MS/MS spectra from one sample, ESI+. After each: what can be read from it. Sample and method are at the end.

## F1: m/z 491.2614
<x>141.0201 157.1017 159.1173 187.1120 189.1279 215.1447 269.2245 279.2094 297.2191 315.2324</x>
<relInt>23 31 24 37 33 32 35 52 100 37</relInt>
<annotation>"" "C12H13+" "C12H15+" "C13H15O+" "C13H17O+" "" "C20H29+" "C21H27+" "C21H29O+" "C21H31O2+"</annotation>
Result: Ion formula C27H39O8+; adduct and structure open. Estimated probability 0.99. Retention time: 3.6 min.

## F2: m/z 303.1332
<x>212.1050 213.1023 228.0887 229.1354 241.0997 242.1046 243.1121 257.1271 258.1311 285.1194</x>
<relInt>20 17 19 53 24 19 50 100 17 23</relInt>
<annotation>"C11H16O4+•" "C13H13N2O+ (C3H6O3 lost)" "C13H12N2O2+•" "" "" "C14H14N2O2+•" "C14H15N2O2+ (C2H4O2 lost)" "C15H17N2O2+ (CH2O2 lost)" "" ""</annotation>
Result: Likely formula C16H18N2O4 ([M+H]+, ion C16H19N2O4+). Estimated probability 0.94. Retention time: 3.7 min.
Candidates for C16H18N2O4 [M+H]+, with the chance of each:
  0.14 C=CC1=C(C)C(=O)NC1=CC1=C(C)C(CCC(=O)O)C(=O)N1
  0.13 C=CC1=C(C)C(=CC2=C(C)C(CCC(=O)O)C(=O)N2)NC1=O
  0.73 not listed

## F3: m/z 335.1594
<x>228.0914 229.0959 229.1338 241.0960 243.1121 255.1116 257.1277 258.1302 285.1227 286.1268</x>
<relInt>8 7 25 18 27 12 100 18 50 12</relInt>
<annotation>"" "C13H13N2O2+" "C14H17N2O+" "C14H13N2O2+ (C3H10O3 lost)" "C14H15N2O2+ (C3H8O3 lost)" "C15H15N2O2+ (C2H8O3 lost)" "C15H17N2O2+ (C2H6O3 lost)" "" "C16H17N2O3+ (CH6O2 lost)" ""</annotation>
Result: Likely formula C17H22N2O5 ([M+H]+, ion C17H23N2O5+). Estimated probability 0.94. Retention time: 3.7 min.

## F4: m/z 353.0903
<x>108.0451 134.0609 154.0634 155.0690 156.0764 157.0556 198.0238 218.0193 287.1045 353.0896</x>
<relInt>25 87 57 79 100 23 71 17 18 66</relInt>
<annotation>"C6H6NO+" "C8H8NO+" "" "" "C6H10N3O2+" "" "C11H6N2S+•" "" "" "C14H17N4O5S+ (precursor)"</annotation>
Result: Likely formula C14H16N4O5S ([M+H]+, ion C14H17N4O5S+). Likely class: Benzene and substituted derivatives. Estimated probability 1.00. Retention time: 3.8 min.
Candidates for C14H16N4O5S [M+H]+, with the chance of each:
  0.44 COc1cc(NS(=O)(=O)c2ccc(NC(C)=O)cc2)nc(OC)n1
  0.31 N4-Acetylsulfadimethoxine, COc1cc(OC)nc(NS(=O)(=O)c2ccc(NC(C)=O)cc2)n1
  0.12 N4-Acetylsulfadoxine, COc1ncnc(NS(=O)(=O)c2ccc(NC(C)=O)cc2)c1OC
  0.13 not listed

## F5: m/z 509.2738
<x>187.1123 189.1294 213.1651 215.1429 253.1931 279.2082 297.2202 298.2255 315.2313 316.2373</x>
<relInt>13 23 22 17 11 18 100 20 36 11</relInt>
<annotation>"C13H15O+" "" "C16H21+" "C15H19O+" "C19H25+" "" "C21H29O+" "" "C21H31O2+" ""</annotation>
Result: Precursor ion composition C27H41O9+; no structure assigned. Retention time: 4.1 min.

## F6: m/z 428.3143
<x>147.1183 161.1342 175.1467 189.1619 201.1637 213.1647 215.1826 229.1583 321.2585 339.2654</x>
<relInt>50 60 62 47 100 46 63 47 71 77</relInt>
<annotation>"" "" "C13H19+" "" "C15H21+" "C16H21+" "" "C16H21O+" "C24H33+" "C24H35O+ (C3H7NO2 lost)"</annotation>
Result: Ion formula C27H42NO3+; adduct and structure open. Likely class: Steroids and steroid derivatives. Estimated probability 1.00. Retention time: 5.4 min.

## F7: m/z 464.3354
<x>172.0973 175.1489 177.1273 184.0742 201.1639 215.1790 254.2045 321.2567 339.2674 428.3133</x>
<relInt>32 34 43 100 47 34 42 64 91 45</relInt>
<annotation>"C8H14NO3+" "C13H19+" "C12H17O+" "C12H10NO+" "C15H21+" "C16H23+" "C19H26+•" "C24H33+" "C24H35O+" "C27H42NO3+ (2 H2O lost)"</annotation>
Result: C27H46NO5+ fits the precursor and fragments; [M+H]+ of C27H45NO5. Structure not assigned. Retention time: 5.4 min.

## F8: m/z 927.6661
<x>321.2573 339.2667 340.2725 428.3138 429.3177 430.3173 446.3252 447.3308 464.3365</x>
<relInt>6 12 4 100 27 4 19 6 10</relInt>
<annotation>"C24H33+" "C24H35O+" "" "C27H42NO3+" "" "" "C27H44NO4+" "" "C27H46NO5+"</annotation>
Result: Ion formula C54H91N2O10+; adduct and structure open. Likely class: Steroids and steroid derivatives. Estimated probability 0.99. Retention time: 5.5 min.
Candidates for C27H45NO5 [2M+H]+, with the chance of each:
  0.13 COC(=O)CNC(=O)CCC(C)C1CCC2C3C(O)CC4CC(O)CCC4(C)C3CCC12C
  0.10 Sarcoursodeoxycholic acid, CC(CCC(=O)N(C)CC(=O)O)C1CCC2C3C(O)CC4CC(O)CCC4(C)C3CCC12C
  0.07 Ala-HDCA, CC(NC(=O)CCC(C)C1CCC2C3CC(O)C4CC(O)CCC4(C)C3CCC12C)C(=O)O (in silico)
  0.05 Alanine conjugated chenodeoxycholic acid, CC(NC(=O)CCC(C)C1CCC2C3C(O)CC4CC(O)CCC4(C)C3CCC12C)C(=O)O
  0.65 not listed

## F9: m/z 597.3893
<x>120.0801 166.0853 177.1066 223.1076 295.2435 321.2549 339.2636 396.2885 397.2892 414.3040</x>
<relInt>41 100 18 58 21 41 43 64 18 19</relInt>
<annotation>"C8H10N+" "C9H12NO2+" "" "C11H15N2O3+" "C22H31+" "" "C19H35N2O3+" "C26H38NO2+" "" "C29H38N2+•"</annotation>
Result: Likely formula C35H52N2O6 ([M+H]+, ion C35H53N2O6+). Likely class: Steroids and steroid derivatives. Estimated probability 0.97. Retention time: 5.6 min.
Candidates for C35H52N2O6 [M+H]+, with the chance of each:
  0.16 CC(CCC(=O)NCC(=O)NC(Cc1ccccc1)C(=O)O)C1CCC2C3CCC4CC(O)CCC4(C)C3CC(O)C12C (in silico)
  0.04 CC(CCC(=O)NCC(=O)NC(Cc1ccccc1)C(=O)O)C1CCC2C3C(O)CC4CC(O)CCC4(C)C3CCC12C (in silico)
  0.80 not listed

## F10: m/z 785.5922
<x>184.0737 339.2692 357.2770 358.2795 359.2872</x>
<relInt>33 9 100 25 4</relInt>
<annotation>"" "C24H35O+" "C24H37O2+" "" ""</annotation>
Result: Putatively ChenoDeoxyCholic acid (C24H40O4, [2M+H]+): O=C(O)CCC(C)C1CCC2C3C(O)CC4CC(O)CCC4(C)C3CCC12C Ambiguous: Hyodeoxycholic acid (CC(CCC(=O)O)C1CCC2C3CC(O)C4CC(O)CCC4(C)C3CCC12C) fits too. Retention time: 5.7 min.

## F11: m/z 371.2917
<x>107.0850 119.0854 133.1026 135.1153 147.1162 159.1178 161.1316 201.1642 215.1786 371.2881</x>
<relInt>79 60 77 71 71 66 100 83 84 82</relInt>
<annotation>"C8H11+" "C9H11+" "" "" "C11H15+" "C12H15+" "C12H17+" "C15H21+" "C16H23+" ""</annotation>
Result: [M+H-2H2O]+ of C25H42O4; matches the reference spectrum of COC(=O)CCC(C)C1CCC2C3C(O)CC4CC(O)CCC4(C)C3CCC12C. Compound class: Steroids and steroid derivatives. Retention time: 5.8 min.

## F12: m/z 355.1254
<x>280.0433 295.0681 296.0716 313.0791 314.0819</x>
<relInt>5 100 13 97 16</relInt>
<annotation>"" "C14H10F3N2O2+ (C3H8O lost)" "" "C14H12F3N2O3+ (C3H6 lost)" ""</annotation>
Result: Likely formula C17H17F3N2O3 ([M+H]+, ion C17H18F3N2O3+). Likely class: Benzene and substituted derivatives. Estimated probability 0.97. Retention time: 6.3 min.

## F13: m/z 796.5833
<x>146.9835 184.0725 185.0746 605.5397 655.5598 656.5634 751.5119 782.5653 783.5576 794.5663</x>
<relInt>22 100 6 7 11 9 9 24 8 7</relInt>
<annotation>"C4H4O4P+" "C5H15NO4P+" "" "" "" "C42H74NO4+" "" "C44H81NO8P+ (CH2 lost)" "" ""</annotation>
Result: Ion formula C45H83NO8P+; adduct and structure open. Likely class: Glycerophospholipids. Estimated probability 0.99. Retention time: 7.0 min.

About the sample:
Source given for the study: animalia
Instrument: maXis
Preparation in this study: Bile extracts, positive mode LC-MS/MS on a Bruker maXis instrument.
Material: bile
Method: positive mode LC-MS/MS, maXis
Data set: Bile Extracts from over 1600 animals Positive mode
